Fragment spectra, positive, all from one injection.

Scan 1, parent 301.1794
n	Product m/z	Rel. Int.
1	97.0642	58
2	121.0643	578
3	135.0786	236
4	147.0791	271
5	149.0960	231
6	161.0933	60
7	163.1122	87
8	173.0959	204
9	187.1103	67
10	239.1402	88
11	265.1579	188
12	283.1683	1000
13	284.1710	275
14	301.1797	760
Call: The ion is C19H25O3+. Class: Steroids and steroid derivatives. Estimated probability 1.00. Observed at 217 s.
Fragment ions: 97.0642: C6H9O+; 121.0643: C8H9O+; 147.0791: C10H11O+; 149.0960: C10H13O+; 173.0959: C12H13O+; 187.1103: C13H15O+; 265.1579: C19H21O+ (loss of 2 H2O); 283.1683: C19H23O2+ (loss of H2O); 301.1797: C19H25O3+ (precursor)

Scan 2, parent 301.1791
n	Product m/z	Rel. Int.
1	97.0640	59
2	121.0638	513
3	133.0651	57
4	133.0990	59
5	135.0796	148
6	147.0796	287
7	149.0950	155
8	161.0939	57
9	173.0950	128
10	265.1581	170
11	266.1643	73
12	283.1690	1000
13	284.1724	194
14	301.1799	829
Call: The ion is C19H25O3+. Estimated probability 1.00. Observed at 218 s.
Fragment ions: 97.0640: C6H9O+; 121.0638: C8H9O+; 133.0651: C9H9O+; 135.0796: C9H11O+; 147.0796: C10H11O+; 149.0950: C10H13O+; 173.0950: C12H13O+; 265.1581: C19H21O+ (loss of 2 H2O); 283.1690: C19H23O2+ (loss of H2O); 301.1799: C19H25O3+ (precursor)

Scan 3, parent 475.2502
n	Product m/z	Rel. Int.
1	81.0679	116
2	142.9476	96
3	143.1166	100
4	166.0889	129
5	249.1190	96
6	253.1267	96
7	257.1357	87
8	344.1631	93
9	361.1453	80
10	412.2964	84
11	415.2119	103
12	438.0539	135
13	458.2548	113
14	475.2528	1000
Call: Not annotated. Observed at 222 s.

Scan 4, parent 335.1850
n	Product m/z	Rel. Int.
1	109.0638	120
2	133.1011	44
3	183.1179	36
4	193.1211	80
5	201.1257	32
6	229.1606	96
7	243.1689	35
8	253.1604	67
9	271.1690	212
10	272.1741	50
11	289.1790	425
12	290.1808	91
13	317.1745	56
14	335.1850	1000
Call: The ion is C19H27O5+. Estimated probability 1.00. Observed at 224 s.
Fragment ions: 109.0638: C7H9O+; 133.1011: C10H13+; 193.1211: C12H17O2+; 201.1257: C14H17O+; 271.1690: C18H23O2+ (loss of CH2O2 + H2O); 289.1790: C18H25O3+ (loss of CH2O2); 317.1745: C19H25O4+ (loss of H2O); 335.1850: C19H27O5+ (precursor)

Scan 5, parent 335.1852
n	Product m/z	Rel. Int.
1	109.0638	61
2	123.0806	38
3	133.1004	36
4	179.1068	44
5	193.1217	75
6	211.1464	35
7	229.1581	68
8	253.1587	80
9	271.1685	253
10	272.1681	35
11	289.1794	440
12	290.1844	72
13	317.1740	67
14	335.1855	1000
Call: The ion is C19H27O5+. Estimated probability 1.00. Observed at 224 s.
Fragment ions: 109.0638: C7H9O+; 123.0806: C8H11O+; 133.1004: C10H13+; 179.1068: C11H15O2+; 193.1217: C12H17O2+; 211.1464: C16H19+; 229.1581: C16H21O+; 253.1587: C18H21O+ (loss of CH6O4); 271.1685: C18H23O2+ (loss of CH2O2 + H2O); 289.1794: C18H25O3+ (loss of CH2O2); 317.1740: C19H25O4+ (loss of H2O); 335.1855: C19H27O5+ (precursor)

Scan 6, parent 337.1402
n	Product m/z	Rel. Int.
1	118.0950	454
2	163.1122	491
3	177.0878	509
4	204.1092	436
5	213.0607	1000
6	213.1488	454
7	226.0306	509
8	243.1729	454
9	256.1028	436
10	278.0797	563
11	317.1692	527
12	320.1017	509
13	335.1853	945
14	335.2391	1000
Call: Unassigned. Observed at 233 s.

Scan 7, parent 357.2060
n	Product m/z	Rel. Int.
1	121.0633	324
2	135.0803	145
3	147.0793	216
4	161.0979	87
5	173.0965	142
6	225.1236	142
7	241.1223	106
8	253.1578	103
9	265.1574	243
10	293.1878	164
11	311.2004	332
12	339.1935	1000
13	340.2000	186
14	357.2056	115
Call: Likely formula C22H28O4 ([M+H]+, ion C22H29O4+). Estimated probability 0.97. Observed at 244 s.
Fragment ions: 121.0633: C8H9O+; 135.0803: C9H11O+; 147.0793: C10H11O+; 241.1223: C16H17O2+; 253.1578: C18H21O+; 265.1574: C19H21O+ (loss of C3H8O3); 293.1878: C21H25O+ (loss of CH2O2 + H2O); 311.2004: C21H27O2+ (loss of CH2O2); 339.1935: C22H27O3+ (loss of H2O); 340.2000: C22H28O3+•; 357.2056: C22H29O4+ (precursor)
Candidates for C22H28O4 [M+H]+, with the chance of each: CC(C(=O)O)C1CCC2C3CCC4=CC(=O)C=CC4(C)C3C(=O)CC12C: 0.08; CC1CC2C3CCC4=CC(=O)C=CC4(C)C3CCC2(C)C1C(=O)C(=O)O: 0.05; CC(C(=O)O)C1CCC2C3CCC4=CC(=O)C=CC4(C)C3CC(=O)C12C (in silico): 0.05; CC1CC2C3CCC4=CC(=O)C=CC4(C)C34OC4CC2(C)C1C(=O)CO: 0.04; not listed: 0.78

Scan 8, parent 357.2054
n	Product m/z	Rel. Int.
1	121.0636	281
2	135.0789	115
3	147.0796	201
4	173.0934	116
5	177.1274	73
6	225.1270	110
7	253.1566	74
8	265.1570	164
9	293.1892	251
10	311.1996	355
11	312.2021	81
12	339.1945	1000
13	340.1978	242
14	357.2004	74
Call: The ion is C22H29O4+. Estimated probability 1.00. Observed at 245 s.
Fragment ions: 121.0636: C8H9O+; 135.0789: C9H11O+; 147.0796: C10H11O+; 177.1274: C12H17O+; 225.1270: C16H17O+; 253.1566: C18H21O+; 265.1570: C19H21O+ (loss of C3H8O3); 293.1892: C21H25O+ (loss of CH2O2 + H2O); 311.1996: C21H27O2+ (loss of CH2O2); 339.1945: C22H27O3+ (loss of H2O); 357.2004: C22H29O4+ (precursor)

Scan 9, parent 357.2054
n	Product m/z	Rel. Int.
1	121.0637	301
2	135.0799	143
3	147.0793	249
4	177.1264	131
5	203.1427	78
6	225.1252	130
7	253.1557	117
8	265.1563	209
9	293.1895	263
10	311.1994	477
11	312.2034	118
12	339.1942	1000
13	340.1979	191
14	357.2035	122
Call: Likely formula C22H28O4 ([M+H]+, ion C22H29O4+). Class: Steroids and steroid derivatives. Estimated probability 0.98. Observed at 246 s.
Fragment ions: 121.0637: C8H9O+; 135.0799: C9H11O+; 147.0793: C10H11O+; 177.1264: C12H17O+; 203.1427: C14H19O+; 225.1252: C16H17O+; 265.1563: C19H21O+ (loss of C3H8O3); 293.1895: C21H25O+ (loss of CH2O2 + H2O); 311.1994: C21H27O2+ (loss of CH2O2); 339.1942: C22H27O3+ (loss of H2O); 357.2035: C22H29O4+ (precursor)
Candidates for C22H28O4 [M+H]+, with the chance of each: CC(C(=O)O)C1CCC2C3CCC4=CC(=O)C=CC4(C)C3C(=O)CC12C: 0.08; CC1CC2C3CCC4=CC(=O)C=CC4(C)C3CCC2(C)C1C(=O)C(=O)O: 0.05; CC(C(=O)O)C1CCC2C3CCC4=CC(=O)C=CC4(C)C3CC(=O)C12C (in silico): 0.05; CC1CC2C3CCC4=CC(=O)C=CC4(C)C34OC4CC2(C)C1C(=O)CO: 0.04; not listed: 0.78

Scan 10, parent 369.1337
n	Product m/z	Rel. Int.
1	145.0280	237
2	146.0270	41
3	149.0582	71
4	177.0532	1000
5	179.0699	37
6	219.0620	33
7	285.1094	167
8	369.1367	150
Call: Level 3: C21H20O6 | [M+H]+ | curcumin or isomer | COc1cc(C=CC(=O)CC(=O)C=Cc2ccc(O)c(OC)c2)ccc1O Could also be COc1cc(C=CC(=O)C=C(O)C=Cc2ccc(O)c(OC)c2)ccc1O. Observed at 246 s.
Fragment ions: 145.0280: C9H5O2+; 149.0582: C9H9O2+; 177.0532: C10H9O3+; 179.0699: C10H11O3+; 285.1094: C17H17O4+ (loss of C4H4O2)

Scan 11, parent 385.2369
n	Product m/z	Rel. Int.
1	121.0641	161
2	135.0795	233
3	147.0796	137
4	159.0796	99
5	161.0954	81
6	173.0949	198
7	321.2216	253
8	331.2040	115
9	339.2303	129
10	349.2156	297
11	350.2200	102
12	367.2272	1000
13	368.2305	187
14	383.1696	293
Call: The ion is C24H33O4+. Estimated probability 1.00. Observed at 273 s.
Fragment ions: 121.0641: C8H9O+; 135.0795: C9H11O+; 147.0796: C10H11O+; 159.0796: C11H11O+; 161.0954: C11H13O+; 173.0949: C12H13O+; 321.2216: C23H29O+ (loss of CH2O2 + H2O); 331.2040: C24H27O+ (loss of 3 H2O); 339.2303: C23H31O2+ (loss of CH2O2); 349.2156: C24H29O2+ (loss of 2 H2O); 367.2272: C24H31O3+ (loss of H2O)

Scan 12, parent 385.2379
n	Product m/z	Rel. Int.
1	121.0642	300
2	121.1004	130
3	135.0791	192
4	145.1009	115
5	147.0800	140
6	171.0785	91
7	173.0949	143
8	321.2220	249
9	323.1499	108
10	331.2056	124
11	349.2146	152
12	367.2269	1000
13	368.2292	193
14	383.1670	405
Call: Likely formula C24H32O4 ([M+H]+, ion C24H33O4+). Estimated probability 0.93. Observed at 275 s.
Fragment ions: 121.0642: C8H9O+; 121.1004: C9H13+; 135.0791: C9H11O+; 145.1009: C11H13+; 147.0800: C10H11O+; 173.0949: C12H13O+; 331.2056: C24H27O+ (loss of 3 H2O); 349.2146: C24H29O2+ (loss of 2 H2O); 367.2269: C24H31O3+ (loss of H2O)
Candidates for C24H32O4 [M+H]+, with the chance of each: CC(CCC(=O)O)C1CCC2C3CCC4=CC(=O)C=CC4(C)C3CC(=O)C12C: 0.29; CC12C=CC(=O)C=C1CCC1C2CCC2(C)C1C1CCC1C2(O)CCC(=O)O: 0.07; not listed: 0.64

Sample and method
Species: Homo sapiens
MS platform: maXis impact HD
Preparation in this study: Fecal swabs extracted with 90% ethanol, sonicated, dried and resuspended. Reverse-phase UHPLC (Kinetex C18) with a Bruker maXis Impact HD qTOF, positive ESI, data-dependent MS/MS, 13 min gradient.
Extract: 90% ethanol-water
Method: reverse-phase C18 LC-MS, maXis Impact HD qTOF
Material: stool (fecal swab)
Data set: American Gut Phase 1 - Metabolomics
Tags: human, stool, fecal, metabolome
